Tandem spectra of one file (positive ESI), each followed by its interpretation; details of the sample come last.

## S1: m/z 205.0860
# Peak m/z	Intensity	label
117.0703	0.365	C9H9+ loss of C3H4O3
121.0287	0.319	C7H5O2+ loss of C5H8O
131.0496	0.389	C9H7O+ loss of C3H6O2
131.0856	0.777	C10H11+ loss of C2H2O3
145.0647	0.387	C10H9O+ loss of C2H4O2
145.1015	0.278
159.0806	0.341	C11H11O+ loss of CH2O2
161.0609	0.296
177.0918	0.264	C11H13O2+ loss of CO
205.0855	1.000	precursor
Interpretation: Ion formula C12H13O3+; adduct and structure open. Retention time: 3.4 min.

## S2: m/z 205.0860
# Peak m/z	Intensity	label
117.0702	0.194	C9H9+ loss of C3H4O3
131.0492	1.000	C9H7O+ loss of C3H6O2
131.0854	0.343	C10H11+ loss of C2H2O3
145.0649	0.273	C10H9O+ loss of C2H4O2
159.0807	0.352	C11H11O+ loss of CH2O2
161.0600	0.168	C10H9O2+ loss of C2H4O
163.0756	0.090	C10H11O2+ loss of C2H2O
177.0912	0.286	C11H13O2+ loss of CO
187.0767	0.206
205.0860	0.740	precursor
Interpretation: Ion formula C12H13O3+; adduct and structure open. Retention time: 2.8 min.

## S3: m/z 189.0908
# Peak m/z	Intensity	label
105.0700	0.135	C8H9+ loss of C4H4O2
129.0698	0.273	C10H9+ loss of C2H4O2
133.0648	0.102	C9H9O+ loss of C3H4O
143.0858	0.263	C11H11+ loss of CH2O2
147.0801	0.126	C10H11O+ loss of C2H2O
160.0519	0.128	C10H8O2+•
161.0595	0.529	C10H9O2+ loss of C2H4
161.0959	0.263	C11H13O+ loss of CO
166.9873	0.124
189.0908	1.000	precursor
Interpretation: Ion formula C12H13O2+; adduct and structure open. Retention time: 2.5 min.

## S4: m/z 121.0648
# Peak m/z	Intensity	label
53.0391	0.136	C4H5+ loss of C4H4O
55.0182	0.123	C3H3O+ loss of C5H6
65.0389	0.162	C5H5+ loss of C3H4O
78.9972	0.144
79.0546	0.253	C6H7+ loss of C2H2O
91.0542	0.423	C7H7+ loss of CH2O
93.0699	0.554	C7H9+ loss of CO
97.0075	0.539
103.0540	0.215	C8H7+ loss of H2O
121.0648	1.000	precursor
Interpretation: Ion formula C8H9O+; adduct and structure open. Retention time: 2.6 min.

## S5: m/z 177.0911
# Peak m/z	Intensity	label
55.9348	0.180
91.0542	0.271	C7H7+ loss of C4H6O2
117.0699	0.867	C9H9+ loss of C2H4O2
119.0492	0.200	C8H7O+ loss of C3H6O
128.9507	0.349
131.0856	0.562	C10H11+ loss of CH2O2
146.9614	0.241
149.0964	0.272	C10H13O+ loss of CO
159.0805	0.277	C11H11O+ loss of H2O
177.0910	1.000	precursor
Interpretation: Ion formula C11H13O2+; adduct and structure open. Co-elutes with S2, which gives this ion as a fragment: possibly formed in the source. Retention time: 2.8 min.

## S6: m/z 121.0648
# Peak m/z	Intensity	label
53.0391	0.185	C4H5+ loss of C4H4O
55.0183	0.142	C3H3O+ loss of C5H6
65.0388	0.098	C5H5+ loss of C3H4O
79.0544	0.385	C6H7+ loss of C2H2O
91.0542	0.447	C7H7+ loss of CH2O
93.0699	0.805	C7H9+ loss of CO
97.0077	0.357
103.0542	0.233	C8H7+ loss of H2O
105.0698	0.130
121.0647	1.000	precursor
Interpretation: Ion formula C8H9O+; adduct and structure open. Class: Benzene and substituted derivatives. Retention time: 3.1 min.

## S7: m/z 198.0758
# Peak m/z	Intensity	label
74.0966	0.060
115.9640	0.048
120.0444	0.106	C7H6NO+ loss of C2H6O3
133.9742	0.038
138.0547	0.114	C7H8NO2+ loss of C2H4O2
152.0705	1.000	C8H10NO2+ loss of CH2O2
166.0501	0.088	C8H8NO3+ loss of CH4O
174.9853	0.147
180.0655	0.195	C9H10NO3+ loss of H2O
198.0762	0.047	precursor
Interpretation: Ion C9H12NO4+, likely [M+H]+ of C9H11NO4; structure open. Retention time: 1.8 min.

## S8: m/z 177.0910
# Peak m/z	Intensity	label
91.0541	0.127	C7H7+ loss of C4H6O2
105.0699	0.225	C8H9+ loss of C3H4O2
117.0698	1.000	C9H9+ loss of C2H4O2
119.0852	0.138	C9H11+ loss of C2H2O2
121.0648	0.152	C8H9O+ loss of C3H4O
128.9505	0.122
131.0855	0.157	C10H11+ loss of CH2O2
135.0803	0.248	C9H11O+ loss of C2H2O
149.0959	0.151	C10H13O+ loss of CO
177.0910	0.998	precursor
Interpretation: Ion formula C11H13O2+; adduct and structure open. Retention time: 3.3 min.

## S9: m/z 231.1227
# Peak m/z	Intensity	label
55.0547	0.150	C4H7+
57.0339	0.160	C3H5O+
83.0856	1.000	C6H11+
111.0802	0.469	C7H11O+
127.0328	0.074
157.0648	0.245
157.0859	0.384	C8H13O3+ loss of C3H6O2
175.0967	0.514	C8H15O4+ loss of C3H4O
177.1023	0.067
231.1231	0.287	precursor
Interpretation: Ion formula C11H19O5+; adduct and structure open. Retention time: 2.5 min.
Structure candidates for C11H18O5 [M+H]+, most likely first: 8-(oxiran-2-ylmethoxy)-8-oxooctanoic acid, O=C(O)CCCCCCC(=O)OCC1CO1 (0.24) | O=C1CCCCCCC(=O)OC(CO)CO1 (in silico) (0.03) | none of these (0.73)

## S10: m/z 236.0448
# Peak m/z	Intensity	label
84.0810	0.070	C5H10N+
86.0965	1.000	C5H12N+
120.1023	0.081
176.9712	0.994	C3H7KO4P+ loss of C3H9N
179.9917	0.060
188.9250	0.081
193.9300	0.276
211.9413	0.212
213.0017	0.174
236.0453	0.538	precursor
Interpretation: Ion formula C6H16KNO4P+; adduct and structure open. This ion alone may not settle the call. Retention time: 0.3 min.

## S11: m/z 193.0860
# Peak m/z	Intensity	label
58.0656	0.261
81.0336	0.302	C5H5O+
105.0701	0.395	C8H9+ loss of C3H4O3
111.9684	0.344
128.9857	0.245
133.0647	1.000	C9H9O+ loss of C2H4O2
135.0440	0.837	C8H7O2+ loss of C3H6O
147.0802	0.413	C10H11O+ loss of CH2O2
149.0599	0.421	C9H9O2+ loss of C2H4O
193.0856	0.825	precursor
Interpretation: Ion formula C11H13O3+; adduct and structure open. Retention time: 2.7 min.

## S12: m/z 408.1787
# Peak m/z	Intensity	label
65.9726	0.058
86.0967	0.105	C5H12N+
104.1069	1.000	C5H14NO+
178.0873	0.076	C7H13FNO3+
184.0730	0.895	C4H11FN3O4+
231.2225	0.086
240.9066	0.079
244.0824	0.071	C11H10N5O2+
292.0710	0.078
Interpretation: Level 4: C17H22FN7O4 | [M+H]+. Retention time: 2.1 min.

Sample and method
Sample origin: Mus musculus
Instrument: Q Exactive
Sex: female
Extract: methanol-water (1:1)
Method: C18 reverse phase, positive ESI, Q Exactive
Project: ABX 3D Mouse Plates 17-21
MassIVE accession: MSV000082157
